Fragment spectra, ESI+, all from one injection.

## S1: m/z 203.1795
- 79.055|2.7 "C6H7+"
- 81.070|18.8 "C6H9+"
- 83.086|1.5
- 91.055|5.6 "C7H7+"
- 93.070|9.9 "C7H9+"
- 95.049|1.0
- 95.086|41.7 "C7H11+"
- 97.102|1.1
- 105.070|22.6 "C8H9+ (C7H14 lost)"
- 107.086|22.8 "C8H11+ (C7H12 lost)"
- 109.065|0.8
- 109.102|28.3 "C8H13+ (C7H10 lost)"
- 117.070|1.2
- 119.086|18.4 "C9H11+ (C6H12 lost)"
- 121.065|0.8
- 121.101|13.4
- 123.080|0.8
- 123.117|9.8 "C9H15+ (C6H8 lost)"
- 129.070|1.5
- 131.086|1.0
- 133.101|20.8
- 135.117|3.2 "C10H15+ (C5H8 lost)"
- 142.078|0.9
- 143.086|2.0
- 145.101|1.8
- 147.080|1.4
- 147.117|38.4 "C11H15+ (C4H8 lost)"
- 157.101|4.9
- 159.117|2.2 "C12H15+ (C3H8 lost)"
- 161.096|4.2
- 161.133|12.4 "C12H17+ (C3H6 lost)"
- 175.112|2.0
- 175.148|8.9 "C13H19+ (C2H4 lost)"
- 185.096|2.6
- 185.133|1.5
- 203.179|100.0 "C15H23+ precursor"
What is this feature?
Composition C15H23+; not identified further. (p = 1.00). Elutes at 530 s.

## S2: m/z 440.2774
- 86.097|18.3 "C5H12N+"
- 95.086|1.4
- 104.107|86.1 "C5H14NO+"
- 109.101|1.2
- 125.000|7.6 "C2H6O4P+"
- 184.073|100.0 "C5H15NO4P+"
- 257.211|4.6 "C15H29O3+"
- 258.110|1.2
- 422.267|9.3 "C20H41NO6P+ (H2O lost)"
- 440.277|16.9 "C20H43NO7P+ precursor"
What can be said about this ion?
lysophosphatidylcholine; LPC 12:0; C20H42NO7P; [M+H]+. Branching and the place of the chain on the backbone are not determined. Elutes at 529 s.

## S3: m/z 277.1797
- 79.055|3.1
- 81.071|13.5 "C6H9+"
- 93.070|3.0
- 95.086|5.7 "C7H11+"
- 105.070|2.6
- 107.086|5.1 "C8H11+"
- 109.065|6.8 "C7H9O+"
- 109.102|3.1
- 111.044|13.2 "C6H7O2+"
- 119.086|4.5 "C9H11+"
- 121.101|4.9
- 125.060|3.8
- 133.101|4.5
- 135.081|3.0
- 135.117|4.4 "C10H15+"
- 137.060|100.0 "C8H9O2+"
- 147.117|6.1 "C11H15+"
- 149.096|3.8
- 151.075|3.3
- 157.101|3.0
- 159.117|2.4
- 161.096|7.5 "C11H13O+"
- 161.132|2.4
- 163.112|3.7
- 165.091|2.5
- 175.112|6.6 "C12H15O+"
- 179.107|2.6
- 189.128|2.8
- 203.180|6.2 "C15H23+ (C2H2O3 lost)"
- 213.164|3.7
- 221.190|2.5
- 231.139|2.6
- 231.174|8.4 "C16H23O+ (CH2O2 lost)"
- 249.185|4.1 "C16H25O2+ (CO lost)"
- 259.169|3.1
- 277.180|12.4 "C17H25O3+ precursor"
Which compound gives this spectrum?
Composition C17H25O3+; not identified further. (p = 1.00). Elutes at 533 s.

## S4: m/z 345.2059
- 81.071|21.0 "C6H9+"
- 93.070|37.7 "C7H9+"
- 95.086|18.4 "C7H11+"
- 105.070|22.5 "C8H9+"
- 107.086|27.6 "C8H11+"
- 109.065|15.1 "C7H9O+"
- 119.086|29.6 "C9H11+"
- 121.101|22.5
- 131.086|16.6 "C10H11+"
- 133.101|18.7
- 135.080|14.5 "C9H11O+"
- 135.117|21.4 "C10H15+"
- 137.096|18.4 "C9H13O+"
- 145.101|17.2
- 147.080|15.1 "C10H11O+"
- 157.101|17.3 "C12H13+"
- 159.081|15.9 "C11H11O+"
- 161.096|23.0 "C11H13O+"
- 165.091|73.4 "C10H13O2+"
- 171.117|17.8 "C13H15+"
- 173.096|18.7 "C12H13O+"
- 211.181|21.8
- 215.106|14.9 "C14H15O2+"
- 229.121|15.1
- 239.143|19.2 "C17H19O+"
- 241.159|15.1 "C17H21O+"
- 253.159|16.9 "C18H21O+ (C3H8O3 lost)"
- 267.139|17.9 "C18H19O2+ (C3H10O2 lost)"
- 281.153|24.6
- 285.148|29.4 "C18H21O3+ (C3H8O lost)"
- 289.118|21.3
- 299.164|24.0 "C19H23O3+ (C2H6O lost)"
- 309.185|19.4 "C21H25O2+ (2 H2O lost)"
- 327.159|45.1
- 327.196|27.3 "C21H27O3+ (H2O lost)"
- 345.206|100.0 "C21H29O4+ precursor"
Identity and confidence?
Composition C21H29O4+; not identified further. (p = 1.00). Elutes at 523 s.

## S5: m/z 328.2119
- 93.071|8.4 "C7H9+"
- 95.086|9.5 "C7H11+"
- 97.066|5.7 "C6H9O+"
- 107.086|11.9 "C8H11+"
- 109.101|9.7 "C8H13+"
- 113.096|8.7 "C7H13O+"
- 119.086|6.9 "C9H11+"
- 121.101|8.0
- 133.101|7.6
- 135.117|6.9 "C10H15+"
- 145.102|7.0
- 149.096|35.2 "C10H13O+"
- 155.107|33.9 "C9H15O2+"
- 158.118|16.3 "C8H16NO2+"
- 159.117|9.1 "C12H15+"
- 161.132|7.8 "C12H17+"
- 165.092|7.3 "C10H13O2+"
- 187.111|6.4
- 187.148|6.6
- 189.127|5.9
- 191.107|14.2
- 201.164|17.7 "C15H21+"
- 203.179|6.3 "C15H23+"
- 215.143|11.5 "C15H19O+"
- 219.101|11.1
- 229.159|56.3 "C16H21O+ (CH9NO4 lost)"
- 231.174|6.8 "C16H23O+ (CH7NO4 lost)"
- 233.117|9.9 "C14H17O3+ (C3H13NO2 lost)"
- 233.153|6.9
- 247.169|38.2 "C16H23O2+ (CH7NO3 lost)"
- 256.182|7.2
- 257.154|22.7 "C17H21O2+ (H9NO3 lost)"
- 265.180|13.7 "C16H25O3+ (CH5NO2 lost)"
- 275.164|100.0 "C17H23O3+ (2 H2O + NH3 lost)"
- 293.175|61.3 "C17H25O4+ (H2O + NH3 lost)"
- 311.185|39.4 "C17H27O5+ (NH3 lost)"
Which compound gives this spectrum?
Composition C17H30NO5+; not identified further. (p = 1.00). Elutes at 541 s.

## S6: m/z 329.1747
- 81.071|9.0 "C6H9+"
- 91.055|35.0 "C7H7+"
- 93.070|12.9 "C7H9+"
- 95.086|9.2 "C7H11+"
- 105.070|8.1 "C8H9+"
- 107.086|12.0 "C8H11+"
- 109.065|9.2 "C7H9O+"
- 119.086|13.1 "C9H11+"
- 121.065|8.2 "C8H9O+"
- 121.102|7.4
- 123.081|7.8 "C8H11O+"
- 133.102|10.6
- 135.081|10.7 "C9H11O+"
- 147.081|7.5 "C10H11O+"
- 149.060|22.6 "C9H9O2+"
- 155.106|7.3 "C9H15O2+"
- 157.101|7.3 "C12H13+"
- 161.096|7.1 "C11H13O+"
- 163.076|29.5 "C10H11O2+"
- 169.101|6.6 "C13H13+"
- 171.117|6.9 "C13H15+"
- 173.097|8.5 "C12H13O+"
- 183.117|9.1 "C14H15+"
- 187.112|10.4 "C13H15O+"
- 191.070|100.0 "C11H11O3+"
- 199.112|7.7 "C14H15O+"
- 213.127|6.7
- 223.149|9.4 "C17H19+"
- 227.107|6.8 "C15H15O2+"
- 251.143|6.6
- 265.159|9.5 "C19H21O+ (CH2O2 + H2O lost)"
- 269.154|19.8 "C18H21O2+ (C2H4O2 lost)"
- 283.169|20.4 "C19H23O2+ (CH2O2 lost)"
- 293.153|11.9
- 311.164|39.5 "C20H23O3+ (H2O lost)"
- 329.174|70.4 "C20H25O4+ precursor"
Identity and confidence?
Composition C20H25O4+; not identified further. (p = 1.00). Elutes at 545 s.

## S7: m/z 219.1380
- 79.055|3.1 "C6H7+"
- 81.070|4.1 "C6H9+"
- 91.055|4.2 "C7H7+"
- 93.070|3.6 "C7H9+"
- 95.049|3.6 "C6H7O+"
- 97.029|18.1 "C5H5O2+"
- 99.044|3.3 "C5H7O2+"
- 105.070|8.9 "C8H9+"
- 107.086|10.7 "C8H11+"
- 109.065|5.3 "C7H9O+"
- 117.070|5.6 "C9H9+"
- 119.085|6.6 "C9H11+"
- 121.065|4.4 "C8H9O+ (C6H10O lost)"
- 121.101|7.0
- 123.081|3.5 "C8H11O+ (C6H8O lost)"
- 125.060|4.3 "C7H9O2+ (C7H10 lost)"
- 131.086|11.4 "C10H11+ (C4H8O2 lost)"
- 133.101|8.1
- 135.044|3.9 "C8H7O2+ (C6H12 lost)"
- 135.081|11.2 "C9H11O+ (C5H8O lost)"
- 143.086|3.8 "C11H11+ (C3H8O2 lost)"
- 145.101|10.2
- 149.096|5.6 "C10H13O+ (C4H6O lost)"
- 159.080|7.5 "C11H11O+ (C3H8O lost)"
- 159.117|11.7 "C12H15+ (C2H4O2 lost)"
- 161.096|10.6 "C11H13O+ (C3H6O lost)"
- 163.075|4.2 "C10H11O2+ (C4H8 lost)"
- 173.096|11.1 "C12H13O+ (C2H6O lost)"
- 173.133|13.4 "C13H17+ (CH2O2 lost)"
- 177.091|9.6 "C11H13O2+ (C3H6 lost)"
- 177.127|5.8 "C12H17O+ (C2H2O lost)"
- 191.070|8.3
- 191.106|7.0 "C12H15O2+ (C2H4 lost)"
- 201.091|6.3
- 201.128|9.2 "C14H17O+ (H2O lost)"
- 219.138|100.0 "C14H19O2+ precursor"
What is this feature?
Composition C14H19O2+; not identified further. (p = 1.00). Elutes at 540 s.

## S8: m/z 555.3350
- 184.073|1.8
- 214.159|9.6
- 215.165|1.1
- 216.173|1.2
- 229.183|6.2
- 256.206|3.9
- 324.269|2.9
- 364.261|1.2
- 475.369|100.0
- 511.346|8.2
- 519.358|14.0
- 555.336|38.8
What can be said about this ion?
Unknown. Elutes at 539 s.

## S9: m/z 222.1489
- 79.055|10.2 "C6H7+"
- 81.070|100.0 "C6H9+"
- 83.086|3.8
- 91.055|2.6
- 93.070|24.8 "C7H9+"
- 95.050|1.3
- 95.086|65.4 "C7H11+"
- 97.102|4.5 "C7H13+"
- 107.086|21.9 "C8H11+"
- 109.102|41.3 "C8H13+"
- 111.117|7.1 "C8H15+"
- 121.101|28.0
- 123.117|19.3 "C9H15+ (C4H5NO2 lost)"
- 135.117|17.8 "C10H15+ (C3H5NO2 lost)"
- 137.133|5.3 "C10H17+ (C3H3NO2 lost)"
- 149.133|26.2 "C11H17+ (C2H3NO2 lost)"
- 163.148|2.1
- 179.094|2.9
- 205.195|1.3
- 222.149|88.3 "C13H20NO2+ precursor"
What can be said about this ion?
Composition C13H20NO2+; not identified further. (p = 0.99). Elutes at 531 s.

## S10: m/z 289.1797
- 81.071|12.1 "C6H9+"
- 93.071|10.7 "C7H9+"
- 95.086|15.0 "C7H11+"
- 107.086|17.1 "C8H11+"
- 109.065|20.2 "C7H9O+"
- 109.102|12.2 "C8H13+"
- 115.076|17.4 "C6H11O2+"
- 119.086|13.1 "C9H11+"
- 121.101|20.4
- 123.081|12.6 "C8H11O+"
- 133.101|16.6
- 135.081|10.9 "C9H11O+"
- 145.101|19.5
- 147.117|12.8 "C11H15+"
- 151.075|19.1 "C9H11O2+"
- 157.101|12.6 "C12H13+"
- 159.117|17.1 "C12H15+"
- 169.101|10.6 "C13H13+"
- 171.117|14.5 "C13H15+"
- 173.096|21.7 "C12H13O+"
- 185.133|14.2 "C14H17+"
- 187.112|14.3 "C13H15O+"
- 187.148|12.7 "C14H19+"
- 189.127|14.0 "C13H17O+"
- 201.127|14.3 "C14H17O+ (C4H8O2 lost)"
- 211.148|10.8 "C16H19+ (C2H6O3 lost)"
- 213.127|13.2 "C15H17O+ (C3H8O2 lost)"
- 225.163|10.9
- 229.123|15.7 "C15H17O2+ (C3H8O lost)"
- 229.159|24.9 "C16H21O+ (C2H4O2 lost)"
- 231.138|20.2 "C15H19O2+ (C3H6O lost)"
- 243.138|16.1
- 243.174|26.9 "C17H23O+ (CH2O2 lost)"
- 271.133|17.5
- 271.169|46.1 "C18H23O2+ (H2O lost)"
- 289.180|100.0 "C18H25O3+ precursor"
Which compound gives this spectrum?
Composition C18H25O3+; not identified further. (p = 0.99). Elutes at 535 s.

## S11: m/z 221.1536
- 81.070|2.0
- 91.055|3.4
- 93.070|3.0
- 95.086|2.2
- 105.070|9.5 "C8H9+"
- 107.086|4.0
- 119.086|10.5 "C9H11+"
- 121.101|61.8
- 123.081|34.5 "C8H11O+ (C6H10O lost)"
- 131.086|4.9 "C10H11+ (C4H10O2 lost)"
- 133.065|2.6
- 133.101|4.9
- 135.081|4.0 "C9H11O+ (C5H10O lost)"
- 135.117|2.5
- 137.060|3.5
- 137.096|1.8
- 143.086|2.0
- 145.101|6.8
- 147.080|4.7 "C10H11O+ (C4H10O lost)"
- 147.117|100.0 "C11H15+ (C3H6O2 lost)"
- 157.101|2.2
- 161.096|10.8 "C11H13O+ (C3H8O lost)"
- 161.132|6.3 "C12H17+ (C2H4O2 lost)"
- 163.112|61.8 "C11H15O+ (C3H6O lost)"
- 165.054|4.6
- 165.091|46.2 "C10H13O2+ (C4H8 lost)"
- 171.117|5.6 "C13H15+ (CH6O2 lost)"
- 174.104|4.7
- 175.111|4.6 "C12H15O+ (C2H6O lost)"
- 175.148|2.9
- 177.128|1.9
- 179.107|5.5 "C11H15O2+ (C3H6 lost)"
- 189.127|75.3 "C13H17O+ (CH4O lost)"
- 203.106|3.9
- 203.143|4.3 "C14H19O+ (H2O lost)"
- 221.154|78.9 "C14H21O2+ precursor"
What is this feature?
Composition C14H21O2+; not identified further. (p = 1.00). Elutes at 536 s.

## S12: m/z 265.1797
- 81.071|8.9 "C6H9+"
- 93.070|8.8 "C7H9+"
- 95.086|13.3 "C7H11+"
- 100.076|21.9
- 105.071|12.5 "C8H9+"
- 107.086|11.7 "C8H11+"
- 109.065|8.7 "C7H9O+"
- 109.102|8.0 "C8H13+"
- 119.086|10.2 "C9H11+"
- 121.101|11.1
- 123.081|10.8 "C8H11O+"
- 131.086|8.0 "C10H11+"
- 133.101|9.9
- 135.081|21.0 "C9H11O+"
- 145.101|13.0
- 147.117|10.0 "C11H15+"
- 149.097|10.9 "C10H13O+"
- 159.117|14.8 "C12H15+"
- 161.096|7.9 "C11H13O+"
- 161.133|8.4 "C12H17+"
- 163.112|11.7 "C11H15O+"
- 173.096|8.4
- 173.133|9.9 "C13H17+ (C3H8O3 lost)"
- 187.112|12.1 "C13H15O+ (C3H10O2 lost)"
- 191.107|8.7 "C12H15O2+ (C4H10O lost)"
- 201.127|10.7 "C14H17O+ (C2H8O2 lost)"
- 201.164|8.9 "C15H21+ (CH2O2 + H2O lost)"
- 205.123|17.2 "C13H17O2+ (C3H8O lost)"
- 205.159|8.0 "C14H21O+ (C2H4O2 lost)"
- 219.138|15.3 "C14H19O2+ (C2H6O lost)"
- 219.174|11.5
- 229.123|10.6
- 229.158|11.6
- 247.131|18.2
- 247.170|36.4 "C16H23O2+ (H2O lost)"
- 265.180|100.0 "C16H25O3+ precursor"
Annotation?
Composition C16H25O3+; not identified further. (p = 1.00). Elutes at 536 s.

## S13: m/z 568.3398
- 81.071|17.8 "C6H9+"
- 84.082|11.7 "C5H10N+"
- 91.055|12.8 "C7H7+"
- 93.071|19.4 "C7H9+"
- 95.050|14.7 "C6H7O+"
- 95.086|24.2 "C7H11+"
- 97.065|10.8 "C6H9O+"
- 104.108|39.5 "C5H14NO+"
- 105.071|13.9 "C8H9+"
- 107.086|18.4 "C8H11+"
- 109.102|16.2 "C8H13+"
- 111.045|8.7 "C6H7O2+"
- 113.096|14.9 "C7H13O+"
- 119.086|15.8 "C9H11+"
- 121.102|17.0
- 123.081|11.0 "C8H11O+"
- 131.086|9.1 "C10H11+"
- 133.102|21.3
- 141.091|10.5 "C8H13O2+"
- 145.101|15.5
- 147.117|14.0 "C11H15+"
- 159.117|12.1 "C12H15+"
- 163.113|12.6 "C11H15O+"
- 166.123|39.4 "C10H16NO+"
- 171.117|10.3 "C13H15+"
- 173.097|12.2 "C12H13O+"
- 175.076|9.6 "C11H11O2+"
- 175.112|9.1 "C12H15O+"
- 183.118|11.6 "C14H15+"
- 184.074|51.2 "C5H15NO4P+"
- 214.217|51.9 "C13H28NO+"
- 231.139|10.7 "C15H19O2+"
- 240.159|100.0 "C13H22NO3+"
- 470.303|8.7 "C25H45NO5P+ (C5H6O2 lost)"
- 532.364|9.1
- 568.337|56.2 "C30H51NO7P+ precursor"
Which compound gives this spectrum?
Lipid: LPC 22:6 (C30H50NO7P, [M+H]+). Double-bond position and branching are not determined. Elutes at 527 s.

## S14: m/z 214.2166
- 79.055|0.9 "C6H7+"
- 81.071|14.5 "C6H9+"
- 83.086|8.0 "C6H11+"
- 85.065|0.7
- 95.086|21.2 "C7H11+"
- 97.102|6.6 "C7H13+"
- 109.102|9.6 "C8H13+"
- 123.117|3.6
- 137.133|0.9 "C10H17+ (C3H11NO lost)"
- 196.206|4.7 "C13H26N+ (H2O lost)"
- 197.190|0.7
- 214.217|100.0 "C13H28NO+ precursor"
Identity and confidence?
Composition C13H28NO+; not identified further. (p = 1.00). Elutes at 528 s.

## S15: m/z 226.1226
- 91.055|100.0 "C7H7+"
- 148.076|9.2 "C9H10NO+ (C6H6 lost)"
- 181.101|10.3 "C14H13+ (CH3NO lost)"
- 226.123|17.9 "C15H16NO+ precursor"
Best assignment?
Composition C15H16NO+; not identified further. (p = 1.00). Elutes at 541 s.

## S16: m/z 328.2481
- 79.055|1.1
- 81.070|5.0
- 84.045|1.7
- 93.070|1.8
- 95.086|5.3
- 98.060|3.1
- 98.097|3.4
- 99.081|4.2
- 107.086|1.5 "C8H11+"
- 112.112|1.2 "C7H14N+"
- 123.081|4.5 "C8H11O+"
- 135.117|2.6 "C10H15+"
- 140.107|29.4 "C8H14NO+"
- 141.091|4.5
- 158.118|100.0 "C8H16NO2+"
- 176.128|42.0 "C8H18NO3+"
- 265.180|2.4
- 310.237|12.1
- 328.248|30.9 "C18H34NO4+ precursor"
What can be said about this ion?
[M+H]+ of C18H33NO4; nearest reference C1(C)CCCCCCCC(=O)NC(CC(C)C)C(O)CC(=O)O1, or a close isomer. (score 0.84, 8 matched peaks). Elutes at 534 s.

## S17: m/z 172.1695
- 81.070|0.6
- 85.102|0.9 "C6H13+ (C4H9NO lost)"
- 86.061|0.6
- 88.076|22.5 "C4H10NO+ (C6H12 lost)"
- 95.086|0.9
- 100.076|1.0 "C5H10NO+ (C5H12 lost)"
- 102.092|13.0 "C5H12NO+ (C5H10 lost)"
- 116.107|3.5 "C6H14NO+ (C4H8 lost)"
- 130.123|0.8
- 172.170|100.0 "C10H22NO+ precursor"
Identity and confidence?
Likely formula C10H21NO ([M+H]+, ion C10H22NO+). (p = 1.00). Elutes at 542 s.
Ranked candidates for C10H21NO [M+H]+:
- 0.20 Decanamide, CCCCCCCCCC(N)=O
- 0.80 none of these

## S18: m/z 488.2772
- 79.055|2.4
- 81.071|6.9 "C6H9+"
- 86.097|20.9 "C5H12N+"
- 91.055|3.8
- 93.070|3.1
- 95.049|3.2
- 95.086|3.9
- 104.107|79.9 "C5H14NO+"
- 105.070|2.5
- 107.086|4.4 "C8H11+"
- 109.065|2.9
- 109.101|3.3
- 119.086|3.7
- 121.101|2.8
- 123.080|2.2
- 125.000|10.0 "C2H6O4P+"
- 131.086|2.3
- 133.101|3.9
- 135.081|2.8
- 137.096|2.4
- 145.101|2.9
- 149.096|2.2
- 157.102|2.2
- 159.117|2.5
- 171.117|2.2
- 173.096|2.2
- 173.132|2.0
- 184.073|100.0 "C5H15NO4P+"
- 203.106|2.1
- 214.217|3.3
- 237.113|3.4
- 293.177|2.0
- 407.222|2.0
- 435.218|2.0
- 470.268|8.6 "C24H41NO6P+ (H2O lost)"
- 488.282|14.1 "C24H43NO7P+ precursor"
Annotation?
[M+H]+ of LPC 16:4, C24H42NO7P (rule-based lipid annotation). Double-bond position and branching are not determined. Elutes at 526 s.

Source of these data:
Source given for the study: environmental samples
MS platform: Q Exactive
Preparation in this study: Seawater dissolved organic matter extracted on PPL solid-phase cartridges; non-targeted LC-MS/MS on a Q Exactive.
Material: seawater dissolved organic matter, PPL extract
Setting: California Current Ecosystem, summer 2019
Extract: PPL solid-phase extraction
Project: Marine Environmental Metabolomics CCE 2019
